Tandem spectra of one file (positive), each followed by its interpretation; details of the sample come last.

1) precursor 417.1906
93.0705|14(C7H9+) 107.0862|24(C8H11+) 119.0860|14(C9H11+) 121.1017|14(C9H13+) 157.1008|14 173.0963|14
285.1490|39(C18H21O3+) 331.1559|21(C19H23O5+ loss of C4H6O2) 399.1767|33 417.1912|100(C23H29O7+ precursor)
Identity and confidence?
Ion formula C23H29O7+; adduct and structure open. (p = 0.99). Retention 480 s.

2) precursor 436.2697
81.0706|20(C6H9+) 119.0858|21(C9H11+) 309.2193|22 327.2313|50 341.1745|23 355.2268|97
373.2389|56(C23H33O4+ loss of CH5NO2) 387.1797|27 401.2350|100(C24H33O5+ loss of H2O + NH3) 419.1991|20
Annotation?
C24H38NO6+; most likely C24H34O6 as [M+NH4]+. No structure assigned. (p = 0.97). Retention 569 s.
Structure candidates for C24H34O6 [M+NH4]+, most likely first: CC(C)C1=CC23CCC4C(C)(C(=O)O)CCCC4(C)C2CC1C(C(=O)O)C3C(=O)O 0.15 | CC(C)C1=CC23CCC4C(C)(C(=O)O)CCCC4(C)C2CC1C(OC=O)C3C(=O)O 0.04 | something else 0.81

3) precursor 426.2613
95.0861|24(C7H11+) 105.0706|20(C8H9+) 107.0858|23(C8H11+) 109.0654|22(C7H9O+) 109.1016|22(C8H13+) 123.0806|22(C8H11O+)
285.2426|100(C17H33O3+) 359.1856|20 377.1589|22 377.2031|25
Best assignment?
Level 3: LPE 14:0 | C19H40NO7P | [M+H]+. Branching and the place of the chain on the backbone are not determined. Retention 580 s.

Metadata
Source given for the study: environmental samples
Instrument: Q Exactive
Preparation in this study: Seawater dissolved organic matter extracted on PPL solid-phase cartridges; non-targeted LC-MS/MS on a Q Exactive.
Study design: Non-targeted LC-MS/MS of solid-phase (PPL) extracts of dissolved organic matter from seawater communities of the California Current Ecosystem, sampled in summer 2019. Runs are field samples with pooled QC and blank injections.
Extract: PPL solid-phase extraction
Setting: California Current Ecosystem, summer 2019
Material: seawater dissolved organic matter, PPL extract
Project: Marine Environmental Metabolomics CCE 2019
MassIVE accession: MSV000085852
